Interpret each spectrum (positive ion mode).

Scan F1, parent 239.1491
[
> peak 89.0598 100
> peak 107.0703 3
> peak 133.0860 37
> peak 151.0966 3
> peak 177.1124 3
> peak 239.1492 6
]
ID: Ion formula C10H23O6+; adduct and structure open. Possibly formed in the source. Estimated probability 1.00. Retention 0.7 min.
Assigned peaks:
- m/z 89.0598 C4H9O2+ loss of C6H14O4
- m/z 133.0860 C6H13O3+ loss of C4H10O3
- m/z 239.1492 C10H23O6+ precursor

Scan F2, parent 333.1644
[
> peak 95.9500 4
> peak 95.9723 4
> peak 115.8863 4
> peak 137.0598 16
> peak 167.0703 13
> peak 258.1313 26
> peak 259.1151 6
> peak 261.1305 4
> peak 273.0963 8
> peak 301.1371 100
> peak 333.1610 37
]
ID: Unassigned. Retention 0.8 min.

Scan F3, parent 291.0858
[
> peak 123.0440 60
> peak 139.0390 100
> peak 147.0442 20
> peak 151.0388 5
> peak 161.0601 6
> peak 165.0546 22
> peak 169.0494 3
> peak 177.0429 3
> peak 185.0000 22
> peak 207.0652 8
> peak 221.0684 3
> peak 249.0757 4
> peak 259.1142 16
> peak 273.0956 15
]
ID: C15H14O6, [M+H]+: epicatechin or an isomer (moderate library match). Oc1cc(O)c2c(c1)OC(c1ccc(O)c(O)c1)C(O)C2 The spectrum does not separate it from 3`,4,4`,5,7-Pentahydroxyflavan (Oc1cc(O)c2c(c1)OC(c1ccc(O)c(O)c1)CC2O). Compound class: Phenylpropanoids and polyketides > Flavonoids. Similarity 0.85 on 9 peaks. Retention 0.8 min.
Assigned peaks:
- m/z 123.0440 C7H7O2+ loss of C8H8O4
- m/z 139.0390 C7H7O3+ loss of C8H8O3
- m/z 147.0442 C9H7O2+ loss of C6H8O4
- m/z 151.0388 C8H7O3+ loss of C7H8O3
- m/z 161.0601 C10H9O2+ loss of C5H6O4
- m/z 165.0546 C9H9O3+ loss of C6H6O3
- m/z 169.0494 C8H9O4+ loss of C7H6O2
- m/z 207.0652 C11H11O4+ loss of C4H4O2
- m/z 249.0757 C13H13O5+ loss of C2H2O

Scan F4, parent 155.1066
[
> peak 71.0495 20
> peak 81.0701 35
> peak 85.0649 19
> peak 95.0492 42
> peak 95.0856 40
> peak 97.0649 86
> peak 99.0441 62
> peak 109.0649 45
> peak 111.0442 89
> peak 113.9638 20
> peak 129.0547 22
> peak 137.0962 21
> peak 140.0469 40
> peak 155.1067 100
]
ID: C9H15O2+; most likely C9H14O2 as [M+H]+. No structure assigned. Estimated probability 0.84. Retention 1.0 min.
Assigned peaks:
- m/z 71.0495 C4H7O+ loss of C5H8O
- m/z 81.0701 C6H9+ loss of C3H6O2
- m/z 85.0649 C5H9O+ loss of C4H6O
- m/z 95.0492 C6H7O+ loss of C3H8O
- m/z 95.0856 C7H11+ loss of C2H4O2
- m/z 97.0649 C6H9O+ loss of C3H6O
- m/z 99.0441 C5H7O2+ loss of C4H8
- m/z 109.0649 C7H9O+ loss of C2H6O
- m/z 111.0442 C6H7O2+ loss of C3H8
- m/z 137.0962 C9H13O+ loss of H2O
- m/z 155.1067 C9H15O2+ precursor

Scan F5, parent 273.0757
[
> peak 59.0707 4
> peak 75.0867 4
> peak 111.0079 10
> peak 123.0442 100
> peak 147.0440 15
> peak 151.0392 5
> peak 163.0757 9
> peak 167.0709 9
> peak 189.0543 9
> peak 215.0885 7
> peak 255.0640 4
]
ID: Ion formula C15H13O5+; adduct and structure open. Estimated probability 1.00. Retention 1.1 min.
Assigned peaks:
- m/z 111.0079 C5H3O3+ loss of C10H10O2
- m/z 123.0442 C7H7O2+ loss of C8H6O3
- m/z 147.0440 C9H7O2+ loss of C6H6O3
- m/z 151.0392 C8H7O3+ loss of C7H6O2
- m/z 189.0543 C11H9O3+ loss of C4H4O2

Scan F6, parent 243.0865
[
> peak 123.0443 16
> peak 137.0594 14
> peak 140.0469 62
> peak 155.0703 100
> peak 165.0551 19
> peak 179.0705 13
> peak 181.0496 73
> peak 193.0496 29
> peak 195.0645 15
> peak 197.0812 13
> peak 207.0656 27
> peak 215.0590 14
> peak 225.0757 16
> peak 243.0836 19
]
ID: C11H15O6+; most likely C11H14O6 as [M+H]+. No structure assigned. Estimated probability 0.99. Retention 1.1 min.
Assigned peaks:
- m/z 123.0443 C7H7O2+ loss of C4H8O4
- m/z 137.0594 C8H9O2+ loss of C3H6O4
- m/z 140.0469 C7H8O3+•
- m/z 155.0703 C8H11O3+ loss of C3H4O3
- m/z 165.0551 C9H9O3+ loss of C2H6O3
- m/z 179.0705 C10H11O3+ loss of CH2O2 + H2O
- m/z 181.0496 C9H9O4+ loss of C2H6O2
- m/z 193.0496 C10H9O4+ loss of CH6O2
- m/z 195.0645 C10H11O4+ loss of CH4O2
- m/z 197.0812 C10H13O4+ loss of CH2O2
- m/z 207.0656 C11H11O4+ loss of 2 H2O
- m/z 225.0757 C11H13O5+ loss of H2O
Ranked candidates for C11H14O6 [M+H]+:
- 2,3-dihydroxy-1-(4-hydroxy-3,5-dimethoxyphenyl)propan-1-one, COc1cc(C(=O)C(O)CO)cc(OC)c1O, p=0.48
- methyl 2-hydroxy-2-(4-hydroxy-3,5-dimethoxyphenyl)acetate, COC(=O)C(O)c1cc(OC)c(O)c(OC)c1, p=0.04
- other, p=0.48

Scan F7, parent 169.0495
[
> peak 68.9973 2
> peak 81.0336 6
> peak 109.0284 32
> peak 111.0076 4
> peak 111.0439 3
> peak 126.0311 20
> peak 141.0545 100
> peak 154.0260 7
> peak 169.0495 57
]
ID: C8H9O4+; most likely C8H8O4 as [M+H]+. No structure assigned. Estimated probability 0.85. Retention 1.4 min.
Assigned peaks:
- m/z 81.0336 C5H5O+ loss of C3H4O3
- m/z 109.0284 C6H5O2+ loss of C2H4O2
- m/z 126.0311 C6H6O3+•
- m/z 141.0545 C7H9O3+ loss of CO
- m/z 169.0495 C8H9O4+ precursor
Ranked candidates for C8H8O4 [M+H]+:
- 2,6-Dimethoxyquinone, COC1=CC(=O)C=C(OC)C1=O, p=0.30
- 2,5-Dimethoxy-1,4-benzoquinone, COC1=CC(=O)C(OC)=CC1=O, p=0.17
- 4,5-dimethoxycyclohexa-3,5-diene-1,2-dione, COC1=CC(=O)C(=O)C=C1OC, p=0.09
- 3,5-dimethoxycyclohexa-3,5-diene-1,2-dione, COC1=CC(=O)C(=O)C(OC)=C1, p=0.05
- other, p=0.39

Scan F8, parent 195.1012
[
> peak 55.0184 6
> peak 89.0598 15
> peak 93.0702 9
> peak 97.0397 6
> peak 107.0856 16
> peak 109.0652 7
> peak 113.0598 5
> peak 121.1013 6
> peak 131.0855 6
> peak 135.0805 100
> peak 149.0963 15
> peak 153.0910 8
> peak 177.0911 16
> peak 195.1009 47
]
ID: Ion formula C11H15O3+; adduct and structure open. Estimated probability 1.00. Retention 1.4 min.
Assigned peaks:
- m/z 55.0184 C3H3O+ loss of C8H12O2
- m/z 93.0702 C7H9+ loss of C4H6O3
- m/z 107.0856 C8H11+ loss of C3H4O3
- m/z 109.0652 C7H9O+ loss of C4H6O2
- m/z 113.0598 C6H9O2+ loss of C5H6O
- m/z 121.1013 C9H13+ loss of C2H2O3
- m/z 131.0855 C10H11+ loss of CH2O2 + H2O
- m/z 135.0805 C9H11O+ loss of C2H4O2
- m/z 149.0963 C10H13O+ loss of CH2O2
- m/z 153.0910 C9H13O2+ loss of C2H2O
- m/z 177.0911 C11H13O2+ loss of H2O
- m/z 195.1009 C11H15O3+ precursor

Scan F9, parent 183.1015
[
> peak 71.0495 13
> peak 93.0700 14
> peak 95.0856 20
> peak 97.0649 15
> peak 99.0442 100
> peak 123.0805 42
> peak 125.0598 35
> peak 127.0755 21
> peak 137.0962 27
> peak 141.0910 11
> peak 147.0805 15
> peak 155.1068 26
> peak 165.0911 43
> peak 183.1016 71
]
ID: Ion formula C10H15O3+; adduct and structure open. Estimated probability 1.00. Retention 1.4 min.
Assigned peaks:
- m/z 71.0495 C4H7O+ loss of C6H8O2
- m/z 93.0700 C7H9+ loss of C3H6O3
- m/z 95.0856 C7H11+ loss of C3H4O3
- m/z 97.0649 C6H9O+ loss of C4H6O2
- m/z 99.0442 C5H7O2+ loss of C5H8O
- m/z 123.0805 C8H11O+ loss of C2H4O2
- m/z 125.0598 C7H9O2+ loss of C3H6O
- m/z 127.0755 C7H11O2+ loss of C3H4O
- m/z 137.0962 C9H13O+ loss of CH2O2
- m/z 141.0910 C8H13O2+ loss of C2H2O
- m/z 147.0805 C10H11O+ loss of 2 H2O
- m/z 155.1068 C9H15O2+ loss of CO
- m/z 165.0911 C10H13O2+ loss of H2O
- m/z 183.1016 C10H15O3+ precursor

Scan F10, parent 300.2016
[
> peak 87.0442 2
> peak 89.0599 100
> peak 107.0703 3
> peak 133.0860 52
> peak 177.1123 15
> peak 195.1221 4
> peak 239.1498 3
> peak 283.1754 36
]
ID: [M+NH4]+ of C12H26O7: Hexaethylene glycol, OCCOCCOCCOCCOCCOCCO. Likely class: Organooxygen compounds. Estimated probability 0.95. Retention 1.5 min.
Assigned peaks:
- m/z 89.0599 C4H9O2+ from *CCOCCO
- m/z 133.0860 C6H13O3+ from *CCOCCOCCO
- m/z 283.1754 C12H27O7+ loss of NH3
Ranked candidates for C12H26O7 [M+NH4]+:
- Hexaethylene glycol, OCCOCCOCCOCCOCCOCCO, p=0.95
- other, p=0.05

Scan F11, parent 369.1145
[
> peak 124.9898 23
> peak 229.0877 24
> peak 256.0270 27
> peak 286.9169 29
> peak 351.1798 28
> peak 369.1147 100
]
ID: Unknown. Retention 1.5 min.

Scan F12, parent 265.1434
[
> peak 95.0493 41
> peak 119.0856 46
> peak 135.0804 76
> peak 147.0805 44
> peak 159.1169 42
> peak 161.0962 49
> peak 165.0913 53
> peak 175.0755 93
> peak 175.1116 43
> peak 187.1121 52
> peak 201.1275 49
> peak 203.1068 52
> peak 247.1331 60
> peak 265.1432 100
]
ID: Ion formula C15H21O4+; adduct and structure open. Estimated probability 1.00. Retention 1.5 min.
Assigned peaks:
- m/z 95.0493 C6H7O+ loss of C9H14O3
- m/z 119.0856 C9H11+ loss of C6H10O4
- m/z 135.0804 C9H11O+ loss of C6H10O3
- m/z 147.0805 C10H11O+ loss of C5H10O3
- m/z 159.1169 C12H15+ loss of C3H6O4
- m/z 161.0962 C11H13O+ loss of C4H8O3
- m/z 165.0913 C10H13O2+ loss of C5H8O2
- m/z 175.0755 C11H11O2+ loss of C4H10O2
- m/z 175.1116 C12H15O+ loss of C3H6O3
- m/z 187.1121 C13H15O+ loss of C2H6O3
- m/z 201.1275 C14H17O+ loss of CH2O2 + H2O
- m/z 203.1068 C13H15O2+ loss of C2H6O2
- m/z 247.1331 C15H19O3+ loss of H2O
- m/z 265.1432 C15H21O4+ precursor

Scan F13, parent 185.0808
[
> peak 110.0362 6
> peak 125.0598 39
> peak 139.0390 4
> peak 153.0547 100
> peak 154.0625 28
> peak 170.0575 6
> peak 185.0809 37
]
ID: Neutral formula C9H12O4 ([M+H]+); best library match 3,4,5-Trimethoxyphenol, SMILES COc1cc(O)cc(OC)c1OC. A positional isomer or stereoisomer could give the same spectrum. Retention 1.5 min.
Assigned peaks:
- m/z 125.0598 C7H9O2+ loss of C2H4O2
- m/z 139.0390 C7H7O3+ loss of C2H6O
- m/z 153.0547 C8H9O3+ loss of CH4O
- m/z 154.0625 C8H10O3+•
- m/z 185.0809 C9H13O4+ precursor

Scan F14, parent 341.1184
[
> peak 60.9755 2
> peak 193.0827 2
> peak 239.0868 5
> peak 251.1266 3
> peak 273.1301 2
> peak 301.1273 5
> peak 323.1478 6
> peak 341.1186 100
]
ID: Unknown. Retention 1.6 min.

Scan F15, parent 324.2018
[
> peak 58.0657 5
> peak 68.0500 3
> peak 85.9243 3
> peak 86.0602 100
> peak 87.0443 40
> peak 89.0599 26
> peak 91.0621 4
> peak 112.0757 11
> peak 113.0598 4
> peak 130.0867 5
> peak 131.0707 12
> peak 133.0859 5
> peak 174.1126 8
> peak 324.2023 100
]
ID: Best ion formula, uncertain: C14H30NO7+. Estimated probability 0.70. Retention 1.6 min.
Assigned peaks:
- m/z 58.0657 C3H8N+
- m/z 86.0602 C4H8NO+
- m/z 87.0443 C4H7O2+
- m/z 89.0599 C4H9O2+
- m/z 112.0757 C6H10NO+
- m/z 113.0598 C6H9O2+
- m/z 130.0867 C6H12NO2+ loss of C8H18O5
- m/z 131.0707 C6H11O3+ loss of C8H19NO4
- m/z 133.0859 C6H13O3+ loss of C8H17NO4
- m/z 174.1126 C8H16NO3+ loss of C6H14O4
- m/z 324.2023 C14H30NO7+ precursor

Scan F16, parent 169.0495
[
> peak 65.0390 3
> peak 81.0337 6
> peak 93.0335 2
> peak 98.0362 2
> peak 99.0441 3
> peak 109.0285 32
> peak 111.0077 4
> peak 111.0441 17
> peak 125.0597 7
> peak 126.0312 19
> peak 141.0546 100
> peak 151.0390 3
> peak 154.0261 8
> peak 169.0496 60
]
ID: Ion formula C8H9O4+; adduct and structure open. Estimated probability 1.00. Retention 1.7 min.
Assigned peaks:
- m/z 81.0337 C5H5O+ loss of C3H4O3
- m/z 109.0285 C6H5O2+ loss of C2H4O2
- m/z 111.0441 C6H7O2+ loss of C2H2O2
- m/z 125.0597 C7H9O2+ loss of CO2
- m/z 126.0312 C6H6O3+•
- m/z 141.0546 C7H9O3+ loss of CO
- m/z 169.0496 C8H9O4+ precursor

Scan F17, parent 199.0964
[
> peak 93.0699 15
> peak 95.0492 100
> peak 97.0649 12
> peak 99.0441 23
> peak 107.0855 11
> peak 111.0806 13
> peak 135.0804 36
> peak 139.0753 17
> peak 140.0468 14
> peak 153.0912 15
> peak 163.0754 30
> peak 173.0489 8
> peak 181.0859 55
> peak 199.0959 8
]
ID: C10H15O4+; most likely C10H14O4 as [M+H]+. No structure assigned. Estimated probability 0.84. Retention 1.7 min.
Assigned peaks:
- m/z 93.0699 C7H9+ loss of C3H6O4
- m/z 95.0492 C6H7O+ loss of C4H8O3
- m/z 97.0649 C6H9O+ loss of C4H6O3
- m/z 99.0441 C5H7O2+ loss of C5H8O2
- m/z 107.0855 C8H11+ loss of C2H4O4
- m/z 111.0806 C7H11O+ loss of C3H4O3
- m/z 135.0804 C9H11O+ loss of CH2O2 + H2O
- m/z 139.0753 C8H11O2+ loss of C2H4O2
- m/z 140.0468 C7H8O3+•
- m/z 153.0912 C9H13O2+ loss of CH2O2
- m/z 163.0754 C10H11O2+ loss of 2 H2O
- m/z 181.0859 C10H13O3+ loss of H2O
- m/z 199.0959 C10H15O4+ precursor

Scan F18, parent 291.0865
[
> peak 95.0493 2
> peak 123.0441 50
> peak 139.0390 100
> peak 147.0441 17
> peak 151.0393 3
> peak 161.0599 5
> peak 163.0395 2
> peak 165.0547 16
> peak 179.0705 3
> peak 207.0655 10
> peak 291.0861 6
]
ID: Level 2: epicatechin | C15H14O6 | [M+H]+ | Oc1cc(O)c2c(c1)OC(c1ccc(O)c(O)c1)C(O)C2 Ambiguous: 3`,4,4`,5,7-Pentahydroxyflavan (Oc1cc(O)c2c(c1)OC(c1ccc(O)c(O)c1)CC2O) fits too. Retention 1.8 min.
Assigned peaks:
- m/z 95.0493 C6H7O+ loss of C9H8O5
- m/z 123.0441 C7H7O2+ loss of C8H8O4
- m/z 139.0390 C7H7O3+ loss of C8H8O3
- m/z 147.0441 C9H7O2+ loss of C6H8O4
- m/z 151.0393 C8H7O3+ loss of C7H8O3
- m/z 161.0599 C10H9O2+ loss of C5H6O4
- m/z 163.0395 C9H7O3+ loss of C6H8O3
- m/z 165.0547 C9H9O3+ loss of C6H6O3
- m/z 179.0705 C10H11O3+ loss of C5H4O3
- m/z 207.0655 C11H11O4+ loss of C4H4O2
- m/z 291.0861 C15H15O6+ precursor

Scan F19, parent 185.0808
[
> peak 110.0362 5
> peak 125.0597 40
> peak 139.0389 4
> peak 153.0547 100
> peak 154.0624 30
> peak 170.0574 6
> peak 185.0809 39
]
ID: [M+H]+ of 3,4,5-Trimethoxyphenol (C9H12O4); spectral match. COc1cc(O)cc(OC)c1OC Isomers are not excluded. Compound class: Phenols. Retention 1.8 min.
Assigned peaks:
- m/z 125.0597 C7H9O2+ loss of C2H4O2
- m/z 139.0389 C7H7O3+ loss of C2H6O
- m/z 153.0547 C8H9O3+ loss of CH4O
- m/z 154.0624 C8H10O3+•
- m/z 185.0809 C9H13O4+ precursor

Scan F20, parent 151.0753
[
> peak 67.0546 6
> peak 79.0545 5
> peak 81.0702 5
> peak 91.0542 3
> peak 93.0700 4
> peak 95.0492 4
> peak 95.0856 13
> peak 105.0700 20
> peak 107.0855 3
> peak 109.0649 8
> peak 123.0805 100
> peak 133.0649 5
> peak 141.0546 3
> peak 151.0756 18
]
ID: Ion formula C9H11O2+; adduct and structure open. Estimated probability 1.00. Retention 1.8 min.
Assigned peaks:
- m/z 67.0546 C5H7+ loss of C4H4O2
- m/z 79.0545 C6H7+ loss of C3H4O2
- m/z 81.0702 C6H9+ loss of C3H2O2
- m/z 95.0492 C6H7O+ loss of C3H4O
- m/z 95.0856 C7H11+ loss of C2O2
- m/z 105.0700 C8H9+ loss of CH2O2
- m/z 109.0649 C7H9O+ loss of C2H2O
- m/z 123.0805 C8H11O+ loss of CO
- m/z 133.0649 C9H9O+ loss of H2O
- m/z 151.0756 C9H11O2+ precursor

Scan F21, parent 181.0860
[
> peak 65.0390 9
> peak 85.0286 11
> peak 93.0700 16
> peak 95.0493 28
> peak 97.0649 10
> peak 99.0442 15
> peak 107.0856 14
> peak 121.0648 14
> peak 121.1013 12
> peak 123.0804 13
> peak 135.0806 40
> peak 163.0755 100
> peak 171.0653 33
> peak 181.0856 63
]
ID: Ion formula C10H13O3+; adduct and structure open. Estimated probability 1.00. Retention 2.0 min.
Assigned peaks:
- m/z 65.0390 C5H5+ loss of C5H8O3
- m/z 85.0286 C4H5O2+ loss of C6H8O
- m/z 93.0700 C7H9+ loss of C3H4O3
- m/z 95.0493 C6H7O+ loss of C4H6O2
- m/z 97.0649 C6H9O+ loss of C4H4O2
- m/z 99.0442 C5H7O2+ loss of C5H6O
- m/z 107.0856 C8H11+ loss of C2H2O3
- m/z 121.0648 C8H9O+ loss of C2H4O2
- m/z 123.0804 C8H11O+ loss of C2H2O2
- m/z 135.0806 C9H11O+ loss of CH2O2
- m/z 163.0755 C10H11O2+ loss of H2O
- m/z 181.0856 C10H13O3+ precursor

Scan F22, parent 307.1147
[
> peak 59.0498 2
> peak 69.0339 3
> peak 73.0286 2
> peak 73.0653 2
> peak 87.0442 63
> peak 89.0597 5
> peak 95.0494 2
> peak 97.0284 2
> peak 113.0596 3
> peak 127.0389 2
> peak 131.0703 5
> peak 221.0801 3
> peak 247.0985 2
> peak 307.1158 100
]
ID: C14H20NaO6+; most likely C14H20O6 as [M+Na]+. No structure assigned. Estimated probability 0.93. Retention 2.0 min.
Assigned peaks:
- m/z 69.0339 C4H5O+
- m/z 87.0442 C4H7O2+
- m/z 89.0597 C4H9O2+
- m/z 113.0596 C6H9O2+ loss of C8H11NaO4
- m/z 131.0703 C6H11O3+ loss of C8H9NaO3
- m/z 221.0801 C12H13O4+ loss of C2H7NaO2
- m/z 307.1158 C14H20NaO6+ precursor

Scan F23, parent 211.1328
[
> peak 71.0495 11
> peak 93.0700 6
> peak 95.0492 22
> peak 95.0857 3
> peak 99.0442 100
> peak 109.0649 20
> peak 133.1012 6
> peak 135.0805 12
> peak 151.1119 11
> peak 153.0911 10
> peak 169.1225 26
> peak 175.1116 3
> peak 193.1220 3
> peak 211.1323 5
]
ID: Ion formula C12H19O3+; adduct and structure open. Estimated probability 1.00. Retention 2.1 min.
Assigned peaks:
- m/z 71.0495 C4H7O+ loss of C8H12O2
- m/z 93.0700 C7H9+ loss of C5H10O3
- m/z 95.0492 C6H7O+ loss of C6H12O2
- m/z 99.0442 C5H7O2+ loss of C7H12O
- m/z 109.0649 C7H9O+ loss of C5H10O2
- m/z 133.1012 C10H13+ loss of C2H6O3
- m/z 135.0805 C9H11O+ loss of C3H8O2
- m/z 151.1119 C10H15O+ loss of C2H4O2
- m/z 153.0911 C9H13O2+ loss of C3H6O
- m/z 169.1225 C10H17O2+ loss of C2H2O
- m/z 211.1323 C12H19O3+ precursor

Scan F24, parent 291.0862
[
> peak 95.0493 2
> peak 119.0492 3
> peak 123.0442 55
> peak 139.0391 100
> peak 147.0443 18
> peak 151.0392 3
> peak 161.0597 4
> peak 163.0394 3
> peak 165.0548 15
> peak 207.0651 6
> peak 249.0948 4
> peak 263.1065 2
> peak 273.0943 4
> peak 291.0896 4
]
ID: [M+H]+ of epicatechin (C15H14O6); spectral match. Oc1cc(O)c2c(c1)OC(c1ccc(O)c(O)c1)C(O)C2 Could also be 3`,4,4`,5,7-Pentahydroxyflavan (Oc1cc(O)c2c(c1)OC(c1ccc(O)c(O)c1)CC2O). Retention 2.2 min.
Assigned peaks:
- m/z 95.0493 C6H7O+ loss of C9H8O5
- m/z 119.0492 C8H7O+ loss of C7H8O5
- m/z 123.0442 C7H7O2+ loss of C8H8O4
- m/z 139.0391 C7H7O3+ loss of C8H8O3
- m/z 147.0443 C9H7O2+ loss of C6H8O4
- m/z 151.0392 C8H7O3+ loss of C7H8O3
- m/z 161.0597 C10H9O2+ loss of C5H6O4
- m/z 163.0394 C9H7O3+ loss of C6H8O3
- m/z 165.0548 C9H9O3+ loss of C6H6O3
- m/z 207.0651 C11H11O4+ loss of C4H4O2
- m/z 291.0896 C15H15O6+ precursor

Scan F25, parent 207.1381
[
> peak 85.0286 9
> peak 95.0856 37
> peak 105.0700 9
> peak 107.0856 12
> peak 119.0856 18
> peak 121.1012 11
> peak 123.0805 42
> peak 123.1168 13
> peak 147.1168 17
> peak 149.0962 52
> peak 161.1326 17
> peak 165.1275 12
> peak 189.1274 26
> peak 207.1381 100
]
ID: Ion formula C13H19O2+; adduct and structure open. Estimated probability 1.00. Retention 2.2 min.
Assigned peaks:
- m/z 85.0286 C4H5O2+ loss of C9H14
- m/z 95.0856 C7H11+ loss of C6H8O2
- m/z 105.0700 C8H9+ loss of C5H10O2
- m/z 107.0856 C8H11+ loss of C5H8O2
- m/z 119.0856 C9H11+ loss of C4H8O2
- m/z 121.1012 C9H13+ loss of C4H6O2
- m/z 123.0805 C8H11O+ loss of C5H8O
- m/z 123.1168 C9H15+ loss of C4H4O2
- m/z 147.1168 C11H15+ loss of C2H4O2
- m/z 149.0962 C10H13O+ loss of C3H6O
- m/z 161.1326 C12H17+ loss of CH2O2
- m/z 165.1275 C11H17O+ loss of C2H2O
- m/z 189.1274 C13H17O+ loss of H2O
- m/z 207.1381 C13H19O2+ precursor

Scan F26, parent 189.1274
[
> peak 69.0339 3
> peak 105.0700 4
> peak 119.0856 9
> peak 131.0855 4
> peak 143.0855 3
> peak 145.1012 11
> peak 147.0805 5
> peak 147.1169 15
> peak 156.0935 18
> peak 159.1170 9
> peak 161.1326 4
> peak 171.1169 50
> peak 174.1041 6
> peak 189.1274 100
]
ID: Ion formula C13H17O+; adduct and structure open. Estimated probability 1.00. Retention 2.2 min.
Assigned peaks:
- m/z 69.0339 C4H5O+ loss of C9H12
- m/z 105.0700 C8H9+ loss of C5H8O
- m/z 119.0856 C9H11+ loss of C4H6O
- m/z 131.0855 C10H11+ loss of C3H6O
- m/z 143.0855 C11H11+ loss of C2H6O
- m/z 145.1012 C11H13+ loss of C2H4O
- m/z 147.0805 C10H11O+ loss of C3H6
- m/z 147.1169 C11H15+ loss of C2H2O
- m/z 156.0935 C12H12+•
- m/z 159.1170 C12H15+ loss of CH2O
- m/z 161.1326 C12H17+ loss of CO
- m/z 171.1169 C13H15+ loss of H2O
- m/z 174.1041 C12H14O+•
- m/z 189.1274 C13H17O+ precursor

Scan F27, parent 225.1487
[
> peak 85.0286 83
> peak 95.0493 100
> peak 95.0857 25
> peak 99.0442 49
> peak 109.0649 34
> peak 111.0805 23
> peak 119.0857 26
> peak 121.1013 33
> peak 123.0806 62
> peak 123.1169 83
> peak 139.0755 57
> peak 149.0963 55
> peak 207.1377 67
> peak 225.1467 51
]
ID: No confident match or formula. Retention 2.3 min.

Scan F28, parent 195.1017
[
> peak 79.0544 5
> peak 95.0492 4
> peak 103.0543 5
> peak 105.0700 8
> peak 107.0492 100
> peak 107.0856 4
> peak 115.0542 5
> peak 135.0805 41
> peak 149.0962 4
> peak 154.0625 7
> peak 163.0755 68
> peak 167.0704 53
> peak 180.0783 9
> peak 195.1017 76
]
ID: Ion formula C11H15O3+; adduct and structure open. Estimated probability 1.00. Retention 2.6 min.
Assigned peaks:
- m/z 79.0544 C6H7+ loss of C5H8O3
- m/z 95.0492 C6H7O+ loss of C5H8O2
- m/z 103.0543 C8H7+ loss of C3H8O3
- m/z 105.0700 C8H9+ loss of C3H6O3
- m/z 107.0492 C7H7O+ loss of C4H8O2
- m/z 107.0856 C8H11+ loss of C3H4O3
- m/z 115.0542 C9H7+ loss of C2H8O3
- m/z 135.0805 C9H11O+ loss of C2H4O2
- m/z 149.0962 C10H13O+ loss of CH2O2
- m/z 163.0755 C10H11O2+ loss of CH4O
- m/z 167.0704 C9H11O3+ loss of C2H4
- m/z 195.1017 C11H15O3+ precursor
Ranked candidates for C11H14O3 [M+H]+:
- 2,6-Dimethoxy-4-(1-propenyl)phenol, CC=Cc1cc(OC)c(O)c(OC)c1, p=0.16
- other, p=0.84

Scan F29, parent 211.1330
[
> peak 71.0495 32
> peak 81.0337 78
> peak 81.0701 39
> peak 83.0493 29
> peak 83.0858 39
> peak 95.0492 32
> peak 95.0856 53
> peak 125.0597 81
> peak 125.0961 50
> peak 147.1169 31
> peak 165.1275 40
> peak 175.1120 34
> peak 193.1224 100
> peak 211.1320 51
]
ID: Ion formula C12H19O3+; adduct and structure open. Estimated probability 1.00. Retention 2.7 min.
Assigned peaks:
- m/z 71.0495 C4H7O+ loss of C8H12O2
- m/z 81.0337 C5H5O+ loss of C7H14O2
- m/z 81.0701 C6H9+ loss of C6H10O3
- m/z 83.0493 C5H7O+ loss of C7H12O2
- m/z 83.0858 C6H11+ loss of C6H8O3
- m/z 95.0492 C6H7O+ loss of C6H12O2
- m/z 95.0856 C7H11+ loss of C5H8O3
- m/z 125.0597 C7H9O2+ loss of C5H10O
- m/z 125.0961 C8H13O+ loss of C4H6O2
- m/z 147.1169 C11H15+ loss of CH2O2 + H2O
- m/z 165.1275 C11H17O+ loss of CH2O2
- m/z 175.1120 C12H15O+ loss of 2 H2O
- m/z 193.1224 C12H17O2+ loss of H2O
- m/z 211.1320 C12H19O3+ precursor
Ranked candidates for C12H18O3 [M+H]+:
- Pestatheranone A, CCCC(=O)CCCC1=C(C)C(=O)OC1, p=0.15
- other, p=0.85

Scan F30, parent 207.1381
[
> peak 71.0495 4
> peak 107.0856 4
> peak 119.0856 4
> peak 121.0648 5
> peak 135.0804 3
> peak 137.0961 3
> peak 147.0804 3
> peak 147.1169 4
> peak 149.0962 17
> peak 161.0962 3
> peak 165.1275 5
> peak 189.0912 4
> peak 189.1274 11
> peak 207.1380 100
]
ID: Ion formula C13H19O2+; adduct and structure open. Estimated probability 1.00. Retention 2.9 min.
Assigned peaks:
- m/z 71.0495 C4H7O+ loss of C9H12O
- m/z 107.0856 C8H11+ loss of C5H8O2
- m/z 119.0856 C9H11+ loss of C4H8O2
- m/z 121.0648 C8H9O+ loss of C5H10O
- m/z 135.0804 C9H11O+ loss of C4H8O
- m/z 137.0961 C9H13O+ loss of C4H6O
- m/z 147.0804 C10H11O+ loss of C3H8O
- m/z 147.1169 C11H15+ loss of C2H4O2
- m/z 149.0962 C10H13O+ loss of C3H6O
- m/z 161.0962 C11H13O+ loss of C2H6O
- m/z 165.1275 C11H17O+ loss of C2H2O
- m/z 189.1274 C13H17O+ loss of H2O
- m/z 207.1380 C13H19O2+ precursor

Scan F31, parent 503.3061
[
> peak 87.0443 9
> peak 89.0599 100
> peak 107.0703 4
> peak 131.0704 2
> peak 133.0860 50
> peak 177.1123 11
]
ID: Putatively undecaethylene glycol (C22H46O12, [M+H]+): OCCOCCOCCOCCOCCOCCOCCOCCOCCOCCOCCO. Retention 2.9 min.
Assigned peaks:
- m/z 87.0443 C4H7O2+
- m/z 89.0599 C4H9O2+ from *CCOCCO
- m/z 107.0703 C4H11O3+ from *OCCOCCO
- m/z 131.0704 C6H11O3+
- m/z 133.0860 C6H13O3+ from *CCOCCOCCO
- m/z 177.1123 C8H17O4+ from *CCOCCOCCOCCO

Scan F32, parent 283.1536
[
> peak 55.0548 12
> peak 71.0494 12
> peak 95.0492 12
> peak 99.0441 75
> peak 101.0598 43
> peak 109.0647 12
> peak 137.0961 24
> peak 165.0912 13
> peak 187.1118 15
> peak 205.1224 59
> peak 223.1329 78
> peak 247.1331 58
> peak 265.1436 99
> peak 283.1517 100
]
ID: No annotation. Retention 3.2 min.

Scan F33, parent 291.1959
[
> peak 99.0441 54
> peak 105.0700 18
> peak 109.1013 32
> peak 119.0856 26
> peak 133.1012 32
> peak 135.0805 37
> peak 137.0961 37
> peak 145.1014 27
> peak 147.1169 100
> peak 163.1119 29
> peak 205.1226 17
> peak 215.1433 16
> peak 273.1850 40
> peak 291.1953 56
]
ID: C18H27O3+; most likely C18H26O3 as [M+H]+. No structure assigned. Estimated probability 0.81. Retention 3.3 min.
Assigned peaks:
- m/z 99.0441 C5H7O2+ loss of C13H20O
- m/z 105.0700 C8H9+ loss of C10H18O3
- m/z 109.1013 C8H13+ loss of C10H14O3
- m/z 119.0856 C9H11+ loss of C9H16O3
- m/z 133.1012 C10H13+ loss of C8H14O3
- m/z 135.0805 C9H11O+ loss of C9H16O2
- m/z 137.0961 C9H13O+ loss of C9H14O2
- m/z 145.1014 C11H13+ loss of C7H14O3
- m/z 147.1169 C11H15+ loss of C7H12O3
- m/z 163.1119 C11H15O+ loss of C7H12O2
- m/z 205.1226 C13H17O2+ loss of C5H10O
- m/z 215.1433 C15H19O+ loss of C3H8O2
- m/z 273.1850 C18H25O2+ loss of H2O
- m/z 291.1953 C18H27O3+ precursor

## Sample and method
Organism or sample type: Homo sapiens
Mass spectrometer: Q Exactive
Preparation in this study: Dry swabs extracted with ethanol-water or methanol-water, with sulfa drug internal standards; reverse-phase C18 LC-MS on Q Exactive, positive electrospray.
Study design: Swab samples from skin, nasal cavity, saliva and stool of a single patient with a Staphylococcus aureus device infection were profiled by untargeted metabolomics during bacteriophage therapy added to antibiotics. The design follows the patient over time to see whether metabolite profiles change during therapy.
Clinical group: Staphylococcus aureus device infection
Treatment: bacteriophage therapy with antibiotics
Material: saliva swab
Extract: methanol-water (4:1)
Method: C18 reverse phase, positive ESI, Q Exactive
Time: day 16
Data set: Bacteriophage
Keywords: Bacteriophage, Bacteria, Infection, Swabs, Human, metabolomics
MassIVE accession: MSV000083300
